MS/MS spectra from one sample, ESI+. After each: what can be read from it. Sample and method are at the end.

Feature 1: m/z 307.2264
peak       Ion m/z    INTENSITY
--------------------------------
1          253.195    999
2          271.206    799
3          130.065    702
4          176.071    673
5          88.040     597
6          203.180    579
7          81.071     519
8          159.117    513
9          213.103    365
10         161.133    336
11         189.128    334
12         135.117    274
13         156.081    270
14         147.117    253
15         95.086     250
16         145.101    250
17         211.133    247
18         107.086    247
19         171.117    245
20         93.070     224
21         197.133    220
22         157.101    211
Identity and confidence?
C19H31O3+; most likely C19H30O3 as [M+H]+. No structure assigned. Elutes at 10.1 min.
Peak assignments: 81.071 C6H9+; 93.070 C7H9+; 95.086 C7H11+; 107.086 C8H11+; 135.117 C10H15+; 145.101 C11H13+; 147.117 C11H15+; 157.101 C12H13+; 159.117 C12H15+; 161.133 C12H17+; 189.128 C13H17O+; 203.180 C15H23+; 211.133 C12H19O3+; 253.195 C19H25+; 271.206 C19H27O+

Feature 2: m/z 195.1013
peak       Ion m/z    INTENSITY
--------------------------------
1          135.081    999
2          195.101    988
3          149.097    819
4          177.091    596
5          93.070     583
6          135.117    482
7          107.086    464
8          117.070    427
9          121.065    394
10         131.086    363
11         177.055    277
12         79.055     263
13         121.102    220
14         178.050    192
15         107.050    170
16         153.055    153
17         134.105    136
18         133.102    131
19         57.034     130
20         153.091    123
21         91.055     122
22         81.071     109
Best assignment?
Composition C11H15O3+; not identified further. Elutes at 10.1 min.
Peak assignments: 57.034 C3H5O+; 79.055 C6H7+; 81.071 C6H9+; 91.055 C7H7+; 93.070 C7H9+; 107.050 C7H7O+; 107.086 C8H11+; 117.070 C9H9+; 121.065 C8H9O+; 121.102 C9H13+; 131.086 C10H11+; 133.102 C10H13+; 135.081 C9H11O+; 149.097 C10H13O+; 153.055 C8H9O3+; 153.091 C9H13O2+; 177.091 C11H13O2+; 195.101 C11H15O3+ (precursor)

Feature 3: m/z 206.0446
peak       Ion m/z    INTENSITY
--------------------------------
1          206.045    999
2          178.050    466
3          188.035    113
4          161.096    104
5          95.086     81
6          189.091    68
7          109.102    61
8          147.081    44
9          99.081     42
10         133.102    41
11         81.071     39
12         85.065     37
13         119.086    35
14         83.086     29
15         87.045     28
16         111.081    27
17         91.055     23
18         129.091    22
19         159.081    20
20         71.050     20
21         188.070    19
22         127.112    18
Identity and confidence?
C10H8NO4+; most likely C10H7NO4 as [M+H]+. No structure assigned. Elutes at 10.1 min.
Peak assignments: 91.055 C7H7+; 178.050 C9H8NO3+; 188.035 C10H6NO3+; 206.045 C10H8NO4+ (precursor)

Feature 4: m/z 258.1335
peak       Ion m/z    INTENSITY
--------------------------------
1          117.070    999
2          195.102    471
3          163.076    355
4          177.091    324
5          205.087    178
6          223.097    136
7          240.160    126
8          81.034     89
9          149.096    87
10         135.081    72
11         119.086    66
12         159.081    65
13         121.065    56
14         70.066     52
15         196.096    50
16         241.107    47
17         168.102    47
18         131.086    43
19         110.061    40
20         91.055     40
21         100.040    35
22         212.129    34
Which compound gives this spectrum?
Composition C12H20NO5+; not identified further. Elutes at 10.2 min.
Peak assignments: 81.034 C5H5O+; 117.070 C9H9+; 119.086 C9H11+; 121.065 C8H9O+; 131.086 C10H11+; 135.081 C9H11O+; 149.096 C10H13O+; 159.081 C11H11O+; 163.076 C10H11O2+; 168.102 C9H14NO2+; 177.091 C11H13O2+; 195.102 C11H15O3+; 205.087 C12H13O3+; 223.097 C12H15O4+; 241.107 C12H17O5+

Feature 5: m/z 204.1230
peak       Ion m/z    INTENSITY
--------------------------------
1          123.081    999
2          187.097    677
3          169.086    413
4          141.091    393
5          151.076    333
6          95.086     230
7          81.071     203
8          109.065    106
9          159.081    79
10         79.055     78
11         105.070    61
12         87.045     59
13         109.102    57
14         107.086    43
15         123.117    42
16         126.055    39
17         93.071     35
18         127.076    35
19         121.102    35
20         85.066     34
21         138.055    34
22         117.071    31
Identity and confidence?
C9H18NO4+; most likely C9H14O4 as [M+NH4]+. No structure assigned. Elutes at 10.2 min.
Peak assignments: 79.055 C6H7+; 81.071 C6H9+; 87.045 C4H7O2+; 95.086 C7H11+; 105.070 C8H9+; 107.086 C8H11+; 109.065 C7H9O+; 109.102 C8H13+; 123.081 C8H11O+; 141.091 C8H13O2+; 151.076 C9H11O2+; 169.086 C9H13O3+; 187.097 C9H15O4+

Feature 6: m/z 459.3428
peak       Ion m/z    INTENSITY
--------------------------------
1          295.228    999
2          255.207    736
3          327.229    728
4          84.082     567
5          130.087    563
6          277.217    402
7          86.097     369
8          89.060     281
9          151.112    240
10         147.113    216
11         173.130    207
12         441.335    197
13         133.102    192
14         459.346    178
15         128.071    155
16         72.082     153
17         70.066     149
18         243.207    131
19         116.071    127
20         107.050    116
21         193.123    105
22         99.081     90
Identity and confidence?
C24H47N2O6+; most likely C24H46N2O6 as [M+H]+. No structure assigned. Elutes at 10.2 min.
Peak assignments: 70.066 C4H8N+; 72.082 C4H10N+; 84.082 C5H10N+; 86.097 C5H12N+; 99.081 C6H11O+; 107.050 C7H7O+; 116.071 C5H10NO2+; 128.071 C6H10NO2+; 130.087 C6H12NO2+; 133.102 C10H13+; 147.113 C6H15N2O2+; 151.112 C10H15O+; 173.130 C8H17N2O2+; 193.123 C12H17O2+; 243.207 C13H27N2O2+; 255.207 C14H27N2O2+; 295.228 C18H31O3+; 327.229 C17H31N2O4+; 441.335 C24H45N2O5+; 459.346 C24H47N2O6+ (precursor)

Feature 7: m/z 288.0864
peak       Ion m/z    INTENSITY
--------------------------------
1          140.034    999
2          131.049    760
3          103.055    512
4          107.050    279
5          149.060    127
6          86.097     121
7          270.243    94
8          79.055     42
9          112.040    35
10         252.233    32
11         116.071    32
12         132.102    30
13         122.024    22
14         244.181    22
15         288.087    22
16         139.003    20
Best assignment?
C15H14NO5+; most likely C15H13NO5 as [M+H]+. No structure assigned. Elutes at 10.2 min.
Peak assignments: 79.055 C6H7+; 103.055 C8H7+; 107.050 C7H7O+; 131.049 C9H7O+; 140.034 C6H6NO3+; 149.060 C9H9O2+; 288.087 C15H14NO5+ (precursor)
Ranked candidates for C15H13NO5 [M+H]+: O=C(OC(Cc1ccccc1)C(=O)O)c1cccnc1O (in silico) 0.17; O=C(O)c1ccc(=O)n(C(Cc2ccccc2)C(=O)O)c1 0.10; not listed 0.73

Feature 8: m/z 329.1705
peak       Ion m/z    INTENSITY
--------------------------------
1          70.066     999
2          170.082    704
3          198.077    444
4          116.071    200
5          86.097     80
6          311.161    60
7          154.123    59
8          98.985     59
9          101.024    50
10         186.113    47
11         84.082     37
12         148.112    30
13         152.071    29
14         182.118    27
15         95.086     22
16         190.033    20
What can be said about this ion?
C15H25N2O6+; most likely C15H24N2O6 as [M+H]+. No structure assigned. Likely class: Carboxylic acids and derivatives. Elutes at 10.2 min.
Peak assignments: 70.066 C4H8N+; 86.097 C5H12N+; 101.024 C4H5O3+; 116.071 C5H10NO2+; 154.123 C9H16NO+; 170.082 C8H12NO3+; 186.113 C9H16NO3+; 198.077 C9H12NO4+; 311.161 C15H23N2O5+

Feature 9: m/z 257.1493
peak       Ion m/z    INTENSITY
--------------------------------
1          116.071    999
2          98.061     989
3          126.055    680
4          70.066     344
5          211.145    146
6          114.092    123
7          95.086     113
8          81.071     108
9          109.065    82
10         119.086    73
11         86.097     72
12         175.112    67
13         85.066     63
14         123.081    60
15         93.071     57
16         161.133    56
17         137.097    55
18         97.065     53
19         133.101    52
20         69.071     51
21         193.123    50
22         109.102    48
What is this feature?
C12H21N2O4+ fits the precursor and fragments; [M+H]+ of C12H20N2O4. Structure not assigned. Elutes at 10.3 min.
Peak assignments: 69.071 C5H9+; 70.066 C4H8N+; 81.071 C6H9+; 85.066 C5H9O+; 86.097 C5H12N+; 93.071 C7H9+; 95.086 C7H11+; 97.065 C6H9O+; 98.061 C5H8NO+; 109.065 C7H9O+; 109.102 C8H13+; 114.092 C6H12NO+; 116.071 C5H10NO2+; 119.086 C9H11+; 123.081 C8H11O+; 126.055 C6H8NO2+; 133.101 C10H13+; 137.097 C9H13O+; 211.145 C11H19N2O2+

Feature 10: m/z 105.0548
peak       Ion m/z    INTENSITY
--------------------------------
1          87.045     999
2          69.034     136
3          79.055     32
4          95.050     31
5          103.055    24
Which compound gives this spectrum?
C4H9O3+; most likely C4H8O3 as [M+H]+. No structure assigned. Elutes at 10.3 min.
Peak assignments: 69.034 C4H5O+; 87.045 C4H7O2+

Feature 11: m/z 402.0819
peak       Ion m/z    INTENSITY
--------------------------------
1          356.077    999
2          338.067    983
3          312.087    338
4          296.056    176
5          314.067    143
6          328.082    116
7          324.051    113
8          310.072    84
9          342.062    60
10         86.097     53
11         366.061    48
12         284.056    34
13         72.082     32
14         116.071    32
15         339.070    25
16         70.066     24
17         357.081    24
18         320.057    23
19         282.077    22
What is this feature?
Composition C19H16NO9+; not identified further. Elutes at 10.3 min.
Peak assignments: 296.056 C16H10NO5+; 310.072 C17H12NO5+; 312.087 C17H14NO5+; 314.067 C16H12NO6+; 324.051 C17H10NO6+; 328.082 C17H14NO6+; 338.067 C18H12NO6+; 342.062 C17H12NO7+; 356.077 C18H14NO7+; 366.061 C19H12NO7+

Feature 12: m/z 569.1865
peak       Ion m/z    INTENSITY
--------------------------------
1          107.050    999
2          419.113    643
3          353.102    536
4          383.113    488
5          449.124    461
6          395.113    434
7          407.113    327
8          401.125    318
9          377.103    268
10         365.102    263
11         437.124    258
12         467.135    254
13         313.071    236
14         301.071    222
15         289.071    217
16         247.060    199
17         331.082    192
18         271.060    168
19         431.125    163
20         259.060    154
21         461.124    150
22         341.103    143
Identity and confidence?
C26H33O14+; most likely C26H32O14 as [M+H]+. No structure assigned. Elutes at 10.3 min.
Peak assignments: 107.050 C7H7O+; 247.060 C13H11O5+; 259.060 C14H11O5+; 271.060 C15H11O5+; 289.071 C15H13O6+; 301.071 C16H13O6+; 313.071 C17H13O6+; 331.082 C17H15O7+; 341.103 C19H17O6+; 401.125 C21H21O8+; 407.113 C23H19O7+; 419.113 C24H19O7+; 437.124 C24H21O8+; 449.124 C25H21O8+; 467.135 C25H23O9+

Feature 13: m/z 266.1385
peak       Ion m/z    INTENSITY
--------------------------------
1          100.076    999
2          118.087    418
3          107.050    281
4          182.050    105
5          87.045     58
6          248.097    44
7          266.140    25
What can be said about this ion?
Composition C14H20NO4+; not identified further. Elutes at 10.4 min.
Peak assignments: 87.045 C4H7O2+; 100.076 C5H10NO+; 107.050 C7H7O+; 118.087 C5H12NO2+; 266.140 C14H20NO4+ (precursor)

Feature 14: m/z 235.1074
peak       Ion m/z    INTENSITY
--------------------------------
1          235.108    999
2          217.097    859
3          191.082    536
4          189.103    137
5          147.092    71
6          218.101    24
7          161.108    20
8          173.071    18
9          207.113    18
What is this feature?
Composition C12H15N2O3+; not identified further. Elutes at 10.4 min.
Peak assignments: 147.092 C9H11N2+; 189.103 C11H13N2O+; 191.082 C10H11N2O2+; 217.097 C12H13N2O2+; 235.108 C12H15N2O3+ (precursor)

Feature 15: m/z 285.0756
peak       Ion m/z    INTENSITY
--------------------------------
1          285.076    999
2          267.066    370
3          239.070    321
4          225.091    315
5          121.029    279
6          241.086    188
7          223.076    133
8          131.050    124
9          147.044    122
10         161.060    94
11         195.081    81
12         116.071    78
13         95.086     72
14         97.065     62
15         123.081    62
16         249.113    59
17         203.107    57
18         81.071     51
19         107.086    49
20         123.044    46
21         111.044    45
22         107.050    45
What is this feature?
Composition C16H13O5+; not identified further. Elutes at 10.4 min.
Peak assignments: 107.050 C7H7O+; 111.044 C6H7O2+; 121.029 C7H5O2+; 123.044 C7H7O2+; 131.050 C9H7O+; 147.044 C9H7O2+; 161.060 C10H9O2+; 195.081 C14H11O+; 223.076 C15H11O2+; 239.070 C15H11O3+; 241.086 C15H13O3+; 267.066 C16H11O4+; 285.076 C16H13O5+ (precursor)

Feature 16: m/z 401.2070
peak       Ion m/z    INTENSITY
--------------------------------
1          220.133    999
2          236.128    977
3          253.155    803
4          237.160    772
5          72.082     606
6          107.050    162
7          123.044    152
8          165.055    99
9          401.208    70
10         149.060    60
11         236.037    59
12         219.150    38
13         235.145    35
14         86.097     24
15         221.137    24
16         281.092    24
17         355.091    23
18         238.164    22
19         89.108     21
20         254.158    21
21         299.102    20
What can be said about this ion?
C22H29N2O5+; most likely C22H28N2O5 as [M+H]+. No structure assigned. Elutes at 10.5 min.
Peak assignments: 72.082 C4H10N+; 107.050 C7H7O+; 123.044 C7H7O2+; 149.060 C9H9O2+; 165.055 C9H9O3+; 220.133 C13H18NO2+; 236.128 C13H18NO3+; 237.160 C13H21N2O2+; 253.155 C13H21N2O3+; 401.208 C22H29N2O5+ (precursor)
Ranked candidates for C22H28N2O5 [M+H]+: O=C(CCc1ccc(O)cc1)NCCCCNC(=O)CCc1ccc(O)c(O)c1 (in silico) 0.22; not listed 0.78

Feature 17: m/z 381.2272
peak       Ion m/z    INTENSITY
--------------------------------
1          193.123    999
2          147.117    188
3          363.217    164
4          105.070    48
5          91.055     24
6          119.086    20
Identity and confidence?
Tentative composition C21H33O6+. This ion alone may not settle the call. Elutes at 10.5 min.
Peak assignments: 105.070 C8H9+; 147.117 C11H15+; 193.123 C12H17O2+; 363.217 C21H31O5+

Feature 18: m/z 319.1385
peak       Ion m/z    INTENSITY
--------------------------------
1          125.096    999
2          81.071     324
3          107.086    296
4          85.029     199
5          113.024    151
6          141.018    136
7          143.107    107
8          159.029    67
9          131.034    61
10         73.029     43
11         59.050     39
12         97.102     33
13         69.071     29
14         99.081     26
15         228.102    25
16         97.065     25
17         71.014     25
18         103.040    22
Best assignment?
Composition C14H23O8+; not identified further. Elutes at 10.5 min.
Peak assignments: 73.029 C3H5O2+; 81.071 C6H9+; 85.029 C4H5O2+; 107.086 C8H11+; 113.024 C5H5O3+; 125.096 C8H13O+; 131.034 C5H7O4+; 141.018 C6H5O4+; 143.107 C8H15O2+; 159.029 C6H7O5+

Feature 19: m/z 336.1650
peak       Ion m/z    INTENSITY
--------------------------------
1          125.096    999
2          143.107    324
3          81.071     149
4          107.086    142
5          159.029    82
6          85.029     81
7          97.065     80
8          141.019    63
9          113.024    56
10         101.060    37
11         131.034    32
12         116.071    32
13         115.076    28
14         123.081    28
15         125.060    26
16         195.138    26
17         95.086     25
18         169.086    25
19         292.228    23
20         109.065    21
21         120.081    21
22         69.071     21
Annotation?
C14H26NO8+; most likely C14H22O8 as [M+NH4]+. No structure assigned. Elutes at 10.5 min.
Peak assignments: 81.071 C6H9+; 85.029 C4H5O2+; 97.065 C6H9O+; 107.086 C8H11+; 113.024 C5H5O3+; 125.096 C8H13O+; 141.019 C6H5O4+; 143.107 C8H15O2+; 159.029 C6H7O5+

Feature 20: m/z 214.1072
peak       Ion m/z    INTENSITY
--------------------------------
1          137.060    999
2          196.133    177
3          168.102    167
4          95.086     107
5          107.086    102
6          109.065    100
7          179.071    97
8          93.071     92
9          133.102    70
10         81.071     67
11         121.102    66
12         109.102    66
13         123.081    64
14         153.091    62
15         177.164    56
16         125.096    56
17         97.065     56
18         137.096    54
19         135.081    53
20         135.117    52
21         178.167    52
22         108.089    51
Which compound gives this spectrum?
C10H16NO4+; most likely C10H12O4 as [M+NH4]+. No structure assigned. Elutes at 10.5 min.
Peak assignments: 81.071 C6H9+; 93.071 C7H9+; 95.086 C7H11+; 97.065 C6H9O+; 107.086 C8H11+; 109.065 C7H9O+; 109.102 C8H13+; 121.102 C9H13+; 123.081 C8H11O+; 125.096 C8H13O+; 135.081 C9H11O+; 137.060 C8H9O2+; 137.096 C9H13O+; 153.091 C9H13O2+; 168.102 C9H14NO2+; 179.071 C10H11O3+

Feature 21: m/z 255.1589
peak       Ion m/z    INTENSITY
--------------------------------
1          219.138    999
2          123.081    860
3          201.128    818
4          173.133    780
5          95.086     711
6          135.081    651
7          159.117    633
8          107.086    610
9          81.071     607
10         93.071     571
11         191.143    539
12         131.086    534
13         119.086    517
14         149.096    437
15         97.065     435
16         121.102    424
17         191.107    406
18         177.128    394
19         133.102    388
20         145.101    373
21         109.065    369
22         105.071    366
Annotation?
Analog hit: FA 18:2;O3 | [M+H-H2O]+ | delta -56.0626 | -C4H8. Ion formula C14H23O4+. The scaffold is a hypothesis. Elutes at 10.6 min.
Peak assignments: 81.071 C6H9+; 93.071 C7H9+; 95.086 C7H11+; 97.065 C6H9O+; 105.071 C8H9+; 107.086 C8H11+; 109.065 C7H9O+; 119.086 C9H11+; 121.102 C9H13+; 123.081 C8H11O+; 131.086 C10H11+; 133.102 C10H13+; 135.081 C9H11O+; 145.101 C11H13+; 149.096 C10H13O+; 159.117 C12H15+; 173.133 C13H17+; 177.128 C12H17O+; 201.128 C14H17O+; 219.138 C14H19O2+

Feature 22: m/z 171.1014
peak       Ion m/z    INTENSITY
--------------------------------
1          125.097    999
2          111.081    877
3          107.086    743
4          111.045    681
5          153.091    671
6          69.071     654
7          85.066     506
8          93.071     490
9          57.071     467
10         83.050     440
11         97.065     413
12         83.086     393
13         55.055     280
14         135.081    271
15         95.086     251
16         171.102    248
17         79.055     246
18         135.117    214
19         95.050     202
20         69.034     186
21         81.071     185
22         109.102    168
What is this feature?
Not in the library, but it fragments like Allyl hexanoate (C=CCOC(=O)CCCCC) offset by +13.9793 = +O -H2. Ion C9H15O3+, neutral C9H14O3. The link is tentative. Elutes at 10.6 min.
Peak assignments: 55.055 C4H7+; 57.071 C4H9+; 69.034 C4H5O+; 69.071 C5H9+; 79.055 C6H7+; 81.071 C6H9+; 83.050 C5H7O+; 83.086 C6H11+; 85.066 C5H9O+; 93.071 C7H9+; 95.050 C6H7O+; 95.086 C7H11+; 97.065 C6H9O+; 111.045 C6H7O2+; 111.081 C7H11O+; 125.097 C8H13O+; 135.081 C9H11O+; 153.091 C9H13O2+; 171.102 C9H15O3+ (precursor)

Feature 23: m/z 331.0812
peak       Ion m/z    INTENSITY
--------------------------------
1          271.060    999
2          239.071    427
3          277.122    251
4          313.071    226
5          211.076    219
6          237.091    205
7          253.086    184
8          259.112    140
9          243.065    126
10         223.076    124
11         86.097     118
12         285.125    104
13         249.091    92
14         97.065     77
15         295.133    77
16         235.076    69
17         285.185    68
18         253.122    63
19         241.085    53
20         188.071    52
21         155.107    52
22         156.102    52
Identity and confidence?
The ion is best explained as C17H15O7+. Elutes at 10.7 min.
Peak assignments: 97.065 C6H9O+; 211.076 C14H11O2+; 223.076 C15H11O2+; 235.076 C16H11O2+; 239.071 C15H11O3+; 243.065 C14H11O4+; 253.086 C16H13O3+; 271.060 C15H11O5+; 313.071 C17H13O6+

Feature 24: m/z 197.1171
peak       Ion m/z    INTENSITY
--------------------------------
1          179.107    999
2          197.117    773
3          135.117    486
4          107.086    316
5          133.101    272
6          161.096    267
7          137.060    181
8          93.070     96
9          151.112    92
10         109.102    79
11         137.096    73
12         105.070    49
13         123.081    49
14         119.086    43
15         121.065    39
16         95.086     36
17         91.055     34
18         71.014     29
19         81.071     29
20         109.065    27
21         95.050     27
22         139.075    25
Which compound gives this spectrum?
[M+H]+, C11H16O3, CC1(C)CC(O)CC2(C)OC(=O)C=C12, Loliolide [level 2]. Elutes at 10.7 min.
Peak assignments: 81.071 C6H9+; 91.055 C7H7+; 93.070 C7H9+; 95.050 C6H7O+; 95.086 C7H11+; 105.070 C8H9+; 107.086 C8H11+; 109.065 C7H9O+; 109.102 C8H13+; 119.086 C9H11+; 121.065 C8H9O+; 123.081 C8H11O+; 133.101 C10H13+; 135.117 C10H15+; 137.060 C8H9O2+; 137.096 C9H13O+; 151.112 C10H15O+; 161.096 C11H13O+; 179.107 C11H15O2+; 197.117 C11H17O3+ (precursor)

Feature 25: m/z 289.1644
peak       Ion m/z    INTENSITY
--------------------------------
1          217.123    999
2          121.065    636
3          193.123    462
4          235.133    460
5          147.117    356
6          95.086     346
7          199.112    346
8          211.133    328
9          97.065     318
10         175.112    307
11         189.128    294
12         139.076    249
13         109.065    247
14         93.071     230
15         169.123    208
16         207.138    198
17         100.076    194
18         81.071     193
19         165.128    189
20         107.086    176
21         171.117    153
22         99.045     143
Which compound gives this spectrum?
C14H25O6+; most likely C14H24O6 as [M+H]+. No structure assigned. Elutes at 10.7 min.
Peak assignments: 81.071 C6H9+; 93.071 C7H9+; 95.086 C7H11+; 97.065 C6H9O+; 99.045 C5H7O2+; 107.086 C8H11+; 109.065 C7H9O+; 121.065 C8H9O+; 139.076 C8H11O2+; 147.117 C11H15+; 165.128 C11H17O+; 169.123 C10H17O2+; 171.117 C13H15+; 175.112 C12H15O+; 189.128 C13H17O+; 193.123 C12H17O2+; 199.112 C14H15O+; 207.138 C13H19O2+; 211.133 C12H19O3+; 217.123 C14H17O2+; 235.133 C14H19O3+
Ranked candidates for C14H24O6 [M+H]+: 3,10-dihydroxy-4,9-dimethyldodec-6-enedioic acid, CC(CC=CCC(C)C(O)CC(=O)O)C(O)CC(=O)O 0.30; not listed 0.70

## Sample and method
Sample origin: Mus musculus
Instrument: Q-Exactive
Study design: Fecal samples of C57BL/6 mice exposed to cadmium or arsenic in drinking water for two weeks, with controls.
Method: nanoLC Q-Exactive positive DDA
Strain: C57BL/6
Material: feces
Time: 2 weeks exposure
Medium: drinking water
Study: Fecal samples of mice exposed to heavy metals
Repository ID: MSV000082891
